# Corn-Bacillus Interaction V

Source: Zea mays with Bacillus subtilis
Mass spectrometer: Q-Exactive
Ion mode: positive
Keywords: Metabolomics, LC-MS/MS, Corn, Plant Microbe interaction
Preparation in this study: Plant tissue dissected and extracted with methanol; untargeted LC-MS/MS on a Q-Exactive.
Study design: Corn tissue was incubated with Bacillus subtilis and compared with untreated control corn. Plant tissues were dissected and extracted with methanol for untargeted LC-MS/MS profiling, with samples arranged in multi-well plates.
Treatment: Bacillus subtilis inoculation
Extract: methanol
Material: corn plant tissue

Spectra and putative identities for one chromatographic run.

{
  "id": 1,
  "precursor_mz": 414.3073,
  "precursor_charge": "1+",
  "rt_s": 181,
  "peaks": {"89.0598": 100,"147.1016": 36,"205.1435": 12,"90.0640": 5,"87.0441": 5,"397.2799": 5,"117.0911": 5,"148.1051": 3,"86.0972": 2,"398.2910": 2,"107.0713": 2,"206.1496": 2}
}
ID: Likely formula C19H40O8 ([M+NH4]+, ion C19H44NO8+). Likely class: Organooxygen compounds.
Peak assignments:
- 397.2799 C19H41O8+ (loss of NH3)
- 205.1435 C10H21O4+
- 147.1016 C7H15O3+
- 117.0911 C6H13O2+
- 89.0598 C4H9O2+
- 87.0441 C4H7O2+

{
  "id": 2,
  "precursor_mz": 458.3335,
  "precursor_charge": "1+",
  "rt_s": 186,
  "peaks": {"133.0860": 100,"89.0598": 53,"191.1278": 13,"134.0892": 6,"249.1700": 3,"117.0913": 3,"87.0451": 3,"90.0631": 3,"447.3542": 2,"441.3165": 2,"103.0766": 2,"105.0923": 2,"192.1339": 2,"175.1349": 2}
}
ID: Likely formula C21H44O9 ([M+NH4]+, ion C21H48NO9+). Likely class: Organooxygen compounds.
Peak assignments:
- 191.1278 C9H19O4+
- 133.0860 C6H13O3+
- 89.0598 C4H9O2+
Possible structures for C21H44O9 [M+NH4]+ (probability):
- 0.09 CC(CO)OCC(C)OCC(C)OCC(C)OCC(C)OCCOCCOCCO (in silico)
- 0.04 CC(O)COC(C)COC(C)COC(C)COC(C)COCCOCCOCCO (in silico)
- 0.87 none of these

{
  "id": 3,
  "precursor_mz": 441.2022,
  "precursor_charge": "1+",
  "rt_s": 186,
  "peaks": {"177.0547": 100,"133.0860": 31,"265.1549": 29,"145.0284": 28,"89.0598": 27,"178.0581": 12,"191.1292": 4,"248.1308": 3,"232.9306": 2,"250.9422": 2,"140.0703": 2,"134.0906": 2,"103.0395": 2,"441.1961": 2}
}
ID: Level 3: C24H28N2O6 | [M+H]+ | Diferuloyl putrescine or isomer | COc1cc(C=CC(=O)NCCCCNC(=O)C=Cc2ccc(O)c(OC)c2)ccc1O. (Phenols).
Peak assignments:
- 265.1549 C14H21N2O3+ (loss of C10H8O3)
- 177.0547 C10H9O3+
- 145.0284 C9H5O2+

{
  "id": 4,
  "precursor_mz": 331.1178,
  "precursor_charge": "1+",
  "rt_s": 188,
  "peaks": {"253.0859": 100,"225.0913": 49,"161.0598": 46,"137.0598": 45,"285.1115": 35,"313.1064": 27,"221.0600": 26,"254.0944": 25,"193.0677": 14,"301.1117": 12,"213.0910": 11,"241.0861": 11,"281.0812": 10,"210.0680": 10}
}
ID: Likely formula C18H18O6 ([M+H]+, ion C18H19O6+).
Peak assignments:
- 313.1064 C18H17O5+ (loss of H2O)
- 285.1115 C17H17O4+ (loss of CH2O2)
- 281.0812 C17H13O4+ (loss of CH6O2)
- 254.0944 C16H14O3+•
- 253.0859 C16H13O3+ (loss of C2H6O3)
- 241.0861 C15H13O3+ (loss of C3H6O3)
- 225.0913 C15H13O2+ (loss of C3H6O4)
- 221.0600 C15H9O2+ (loss of C3H10O4)
- 213.0910 C14H13O2+ (loss of C4H6O4)
- 210.0680 C14H10O2+•
- 161.0598 C10H9O2+ (loss of C8H10O4)
- 137.0598 C8H9O2+ (loss of C10H10O4)
Possible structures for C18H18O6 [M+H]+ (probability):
- 0.34 Ficusal, COc1cc(C2Oc3c(OC)cc(C=O)cc3C2CO)ccc1O
- 0.05 COc1cc(O)cc(C2Oc3c(OC)cc(C=O)cc3C2CO)c1
- 0.05 3,4-bis(4-hydroxy-3-methoxyphenyl)oxolan-2-one, COc1cc(C2COC(=O)C2c2ccc(O)c(OC)c2)ccc1O
- 0.56 none of these

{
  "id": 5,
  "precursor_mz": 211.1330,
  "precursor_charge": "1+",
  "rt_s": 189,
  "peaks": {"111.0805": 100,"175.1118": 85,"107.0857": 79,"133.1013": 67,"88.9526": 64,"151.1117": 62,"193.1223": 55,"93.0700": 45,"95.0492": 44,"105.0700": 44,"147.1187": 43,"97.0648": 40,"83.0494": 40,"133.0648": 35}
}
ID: The ion is C12H19O3+.
Peak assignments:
- 193.1223 C12H17O2+ (loss of H2O)
- 175.1118 C12H15O+ (loss of 2 H2O)
- 151.1117 C10H15O+ (loss of C2H4O2)
- 133.1013 C10H13+ (loss of C2H6O3)
- 133.0648 C9H9O+ (loss of C3H10O2)
- 111.0805 C7H11O+ (loss of C5H8O2)
- 107.0857 C8H11+ (loss of C4H8O3)
- 105.0700 C8H9+ (loss of C4H10O3)
- 97.0648 C6H9O+ (loss of C6H10O2)
- 95.0492 C6H7O+ (loss of C6H12O2)
- 93.0700 C7H9+ (loss of C5H10O3)
- 83.0494 C5H7O+ (loss of C7H12O2)

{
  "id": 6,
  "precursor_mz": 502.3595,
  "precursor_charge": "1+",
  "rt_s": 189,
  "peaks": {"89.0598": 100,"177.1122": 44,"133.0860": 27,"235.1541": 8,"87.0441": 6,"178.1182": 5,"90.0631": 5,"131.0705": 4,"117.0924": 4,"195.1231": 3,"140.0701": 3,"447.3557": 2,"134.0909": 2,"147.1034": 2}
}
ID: Likely formula C23H48O10 ([M+NH4]+, ion C23H52NO10+). Likely class: Organooxygen compounds.
Peak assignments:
- 235.1541 C11H23O5+
- 177.1122 C8H17O4+
- 133.0860 C6H13O3+
- 131.0705 C6H11O3+
- 89.0598 C4H9O2+
- 87.0441 C4H7O2+
Possible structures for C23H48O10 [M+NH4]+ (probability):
- 0.09 CC(CO)OCC(C)OCC(C)OCC(C)OCC(C)OCCOCCOCCOCCO (in silico)
- 0.08 CC(O)COC(C)COC(C)COC(C)COC(C)COCCOCCOCCOCCO (in silico)
- 0.83 none of these

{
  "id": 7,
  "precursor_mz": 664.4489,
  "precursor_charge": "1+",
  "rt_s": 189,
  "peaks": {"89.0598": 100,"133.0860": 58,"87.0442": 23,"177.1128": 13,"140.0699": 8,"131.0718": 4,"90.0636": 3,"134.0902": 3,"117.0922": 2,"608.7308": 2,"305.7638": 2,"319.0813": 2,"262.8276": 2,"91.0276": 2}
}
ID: Likely formula C30H62O14 ([M+NH4]+, ion C30H66NO14+). Likely class: Organooxygen compounds.
Peak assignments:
- 177.1128 C8H17O4+
- 133.0860 C6H13O3+
- 89.0598 C4H9O2+
- 87.0442 C4H7O2+

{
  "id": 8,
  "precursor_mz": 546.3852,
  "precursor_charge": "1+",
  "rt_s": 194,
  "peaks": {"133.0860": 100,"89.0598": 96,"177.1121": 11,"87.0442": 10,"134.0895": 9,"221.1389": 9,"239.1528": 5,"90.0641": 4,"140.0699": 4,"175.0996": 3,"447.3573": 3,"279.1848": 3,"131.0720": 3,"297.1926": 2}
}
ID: Likely formula C25H52O11 ([M+NH4]+, ion C25H56NO11+). Likely class: Organooxygen compounds.
Peak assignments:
- 221.1389 C10H21O5+
- 177.1121 C8H17O4+
- 133.0860 C6H13O3+
- 89.0598 C4H9O2+
- 87.0442 C4H7O2+
Possible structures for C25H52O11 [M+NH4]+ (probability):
- 0.11 CC(CO)OCC(C)OCC(C)OCC(C)OCC(C)OCCOCCOCCOCCOCCO (in silico)
- 0.05 CC(O)COC(C)COC(C)COC(C)COC(C)COCCOCCOCCOCCOCCO (in silico)
- 0.84 none of these

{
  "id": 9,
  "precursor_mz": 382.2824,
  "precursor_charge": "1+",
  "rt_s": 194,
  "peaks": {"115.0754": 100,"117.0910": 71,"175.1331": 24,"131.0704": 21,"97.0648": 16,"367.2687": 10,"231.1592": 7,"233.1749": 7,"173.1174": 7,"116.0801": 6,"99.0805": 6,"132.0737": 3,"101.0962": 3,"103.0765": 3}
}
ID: Likely formula C18H36O7 ([M+NH4]+, ion C18H40NO7+). Likely class: Organooxygen compounds.
Peak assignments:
- 233.1749 C12H25O4+ (loss of C6H15NO3)
- 175.1331 C9H19O3+
- 173.1174 C9H17O3+
- 131.0704 C6H11O3+
- 117.0910 C6H13O2+
- 115.0754 C6H11O2+
- 99.0805 C6H11O+
- 97.0648 C6H9O+
Possible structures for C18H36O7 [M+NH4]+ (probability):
- 0.07 CC(O)COC(C)COC(C)COC(C)COC(C)COCC1CO1 (in silico)
- 0.04 CC(O)COC(C)COCC(C)OCC(C)OCC1COC(C)(C)O1
- 0.03 CC(=O)COCC(C)OCC(C)OCC(C)OCC(C)OCC(C)O (in silico)
- 0.86 none of these

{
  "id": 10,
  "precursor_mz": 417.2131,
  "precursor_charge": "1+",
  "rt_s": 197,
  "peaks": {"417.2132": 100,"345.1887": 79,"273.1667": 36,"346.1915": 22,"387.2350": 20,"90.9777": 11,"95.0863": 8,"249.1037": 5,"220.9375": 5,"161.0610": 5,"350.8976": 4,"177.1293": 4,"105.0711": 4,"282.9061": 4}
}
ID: No annotation.

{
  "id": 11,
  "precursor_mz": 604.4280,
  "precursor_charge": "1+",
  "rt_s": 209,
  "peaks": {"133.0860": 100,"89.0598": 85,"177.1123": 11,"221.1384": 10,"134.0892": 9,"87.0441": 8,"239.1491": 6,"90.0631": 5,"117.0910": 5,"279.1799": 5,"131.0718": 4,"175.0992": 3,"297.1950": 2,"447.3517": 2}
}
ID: Likely formula C28H58O12 ([M+NH4]+, ion C28H62NO12+). Likely class: Organooxygen compounds.
Peak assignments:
- 279.1799 C13H27O6+
- 239.1491 C10H23O6+
- 221.1384 C10H21O5+
- 177.1123 C8H17O4+
- 133.0860 C6H13O3+
- 117.0910 C6H13O2+
- 89.0598 C4H9O2+
- 87.0441 C4H7O2+
Possible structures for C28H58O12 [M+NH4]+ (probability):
- 0.09 CC(CO)OCC(C)OCC(C)OCC(C)OCC(C)OCC(C)OCCOCCOCCOCCOCCO (in silico)
- 0.04 CC(O)COC(C)COC(C)COC(C)COC(C)COC(C)COCCOCCOCCOCCOCCO (in silico)
- 0.87 none of these

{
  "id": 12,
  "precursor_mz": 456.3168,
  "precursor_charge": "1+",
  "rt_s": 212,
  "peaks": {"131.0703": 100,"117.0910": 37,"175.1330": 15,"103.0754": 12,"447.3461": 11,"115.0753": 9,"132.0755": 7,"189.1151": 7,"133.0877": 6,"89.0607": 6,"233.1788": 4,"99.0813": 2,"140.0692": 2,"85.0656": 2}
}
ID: Likely formula C21H42O9 ([M+NH4]+, ion C21H46NO9+). Likely class: Organooxygen compounds.
Peak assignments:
- 175.1330 C9H19O3+
- 131.0703 C6H11O3+
- 117.0910 C6H13O2+
- 115.0753 C6H11O2+
- 103.0754 C5H11O2+
- 89.0607 C4H9O2+
Possible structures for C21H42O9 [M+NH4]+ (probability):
- 0.19 CC(O)COC(C)COC(C)COC(C)COC(C)COC(C)COC(C)C(=O)O (in silico)
- 0.08 CC(O)COC(C)COC(C)COC(C)COC(C)COC(C)COCCC(=O)O
- 0.73 none of these

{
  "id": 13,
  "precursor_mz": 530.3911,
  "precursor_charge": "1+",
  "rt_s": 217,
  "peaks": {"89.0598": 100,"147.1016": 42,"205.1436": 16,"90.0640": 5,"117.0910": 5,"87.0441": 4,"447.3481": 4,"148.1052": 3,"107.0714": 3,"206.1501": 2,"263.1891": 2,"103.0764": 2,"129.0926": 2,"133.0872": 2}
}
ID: Likely formula C25H52O10 ([M+NH4]+, ion C25H56NO10+).
Peak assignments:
- 205.1436 C10H21O4+
- 147.1016 C7H15O3+
- 117.0910 C6H13O2+
- 89.0598 C4H9O2+
Possible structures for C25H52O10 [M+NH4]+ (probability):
- 0.08 CC(CO)OCC(C)OCC(C)OCC(C)OCC(C)OCC(C)OCC(C)OCCOCCO (in silico)
- 0.03 COCC(O)COC(C)COC(C)COC(C)COC(C)COC(C)COC(C)COC(C)CO
- 0.89 none of these

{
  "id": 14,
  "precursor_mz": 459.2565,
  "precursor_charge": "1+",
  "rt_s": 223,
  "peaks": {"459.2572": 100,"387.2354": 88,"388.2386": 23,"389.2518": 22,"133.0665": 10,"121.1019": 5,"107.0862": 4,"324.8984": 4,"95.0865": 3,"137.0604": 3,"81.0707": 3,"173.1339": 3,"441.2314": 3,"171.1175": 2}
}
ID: Unknown.

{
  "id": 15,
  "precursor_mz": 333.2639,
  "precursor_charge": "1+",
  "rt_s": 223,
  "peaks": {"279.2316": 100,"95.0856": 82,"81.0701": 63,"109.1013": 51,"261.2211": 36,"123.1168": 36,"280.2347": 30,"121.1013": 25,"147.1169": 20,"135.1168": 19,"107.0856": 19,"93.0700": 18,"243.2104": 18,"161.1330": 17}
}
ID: Likely formula C18H36O5 ([M+H]+, ion C18H37O5+). Likely class: Fatty Acyls.
Peak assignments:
- 279.2316 C18H31O2+ (loss of 3 H2O)
- 261.2211 C18H29O+ (loss of H8O4)
- 243.2104 C18H27+ (loss of H10O5)
- 161.1330 C12H17+ (loss of C6H20O5)
- 147.1169 C11H15+ (loss of C7H22O5)
- 135.1168 C10H15+ (loss of C8H22O5)
- 123.1168 C9H15+
- 121.1013 C9H13+
- 109.1013 C8H13+
- 107.0856 C8H11+
- 95.0856 C7H11+
- 93.0700 C7H9+
- 81.0701 C6H9+

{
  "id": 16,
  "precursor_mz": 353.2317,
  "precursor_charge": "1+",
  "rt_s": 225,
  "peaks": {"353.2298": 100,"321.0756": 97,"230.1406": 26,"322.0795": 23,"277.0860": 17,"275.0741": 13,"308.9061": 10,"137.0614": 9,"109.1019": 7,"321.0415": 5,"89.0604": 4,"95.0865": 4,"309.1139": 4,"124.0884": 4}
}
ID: Not annotated.

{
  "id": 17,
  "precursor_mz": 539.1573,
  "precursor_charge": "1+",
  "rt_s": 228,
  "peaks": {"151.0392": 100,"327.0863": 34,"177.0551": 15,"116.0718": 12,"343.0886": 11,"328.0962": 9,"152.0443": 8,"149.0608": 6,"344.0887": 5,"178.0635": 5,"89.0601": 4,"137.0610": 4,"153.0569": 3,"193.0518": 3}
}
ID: Unassigned.

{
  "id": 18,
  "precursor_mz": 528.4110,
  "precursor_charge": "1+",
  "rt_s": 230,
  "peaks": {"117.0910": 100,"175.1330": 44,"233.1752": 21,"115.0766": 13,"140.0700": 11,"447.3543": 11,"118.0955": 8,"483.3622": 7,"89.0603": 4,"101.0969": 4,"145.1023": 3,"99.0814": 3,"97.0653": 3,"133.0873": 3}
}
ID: Likely formula C26H54O9 ([M+NH4]+, ion C26H58NO9+). Likely class: Organooxygen compounds.
Peak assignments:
- 233.1752 C12H25O4+
- 175.1330 C9H19O3+
- 117.0910 C6H13O2+
- 89.0603 C4H9O2+
Possible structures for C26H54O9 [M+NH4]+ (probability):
- 0.24 CCOC(C)COC(C)COC(C)COC(C)COC(C)COC(C)COC(C)COC(C)CO
- 0.17 CCOCC(C)OCC(C)OCC(C)OCC(C)OCC(C)OCC(C)OCC(C)OCC(C)O
- 0.59 none of these

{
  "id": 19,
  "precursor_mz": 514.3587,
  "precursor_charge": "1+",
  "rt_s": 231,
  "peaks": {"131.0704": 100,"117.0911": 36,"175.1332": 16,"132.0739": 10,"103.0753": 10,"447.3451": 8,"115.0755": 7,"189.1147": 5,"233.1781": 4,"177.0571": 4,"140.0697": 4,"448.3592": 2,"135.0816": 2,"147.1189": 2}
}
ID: Likely formula C24H48O10 ([M+NH4]+, ion C24H52NO10+). Likely class: Organooxygen compounds.
Peak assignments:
- 175.1332 C9H19O3+
- 131.0704 C6H11O3+
- 117.0911 C6H13O2+
- 115.0755 C6H11O2+
- 103.0753 C5H11O2+
Possible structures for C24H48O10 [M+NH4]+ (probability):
- 0.13 CC(O)COC(C)COC(C)COC(C)COC(C)COC(C)COC(C)COC(C)C(=O)O (in silico)
- 0.10 CC(O)COC(C)COC(C)COC(C)COC(C)COC(C)COC(C)COCCC(=O)O
- 0.04 CC(O)COC(C)COC(C)COC(C)C(=O)OC(C)COC(C)COC(C)COC(C)CO
- 0.73 none of these

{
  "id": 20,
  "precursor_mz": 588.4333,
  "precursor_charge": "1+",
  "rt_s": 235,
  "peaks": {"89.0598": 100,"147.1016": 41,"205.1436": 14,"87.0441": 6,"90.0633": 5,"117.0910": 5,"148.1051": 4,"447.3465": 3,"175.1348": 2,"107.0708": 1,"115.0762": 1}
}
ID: Likely formula C28H58O11 ([M+NH4]+, ion C28H62NO11+). Likely class: Organooxygen compounds.
Peak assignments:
- 205.1436 C10H21O4+
- 147.1016 C7H15O3+
- 117.0910 C6H13O2+
- 89.0598 C4H9O2+
- 87.0441 C4H7O2+
Possible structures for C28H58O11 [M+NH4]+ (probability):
- 0.19 CC(CO)OCC(C)OCC(C)OCC(C)OCC(C)OCC(C)OCC(C)OCC(C)OCCOCCO (in silico)
- 0.03 CC(O)COC(C)COC(C)COC(C)COC(C)COC(C)COC(C)COC(C)COCCOCCO (in silico)
- 0.78 none of these
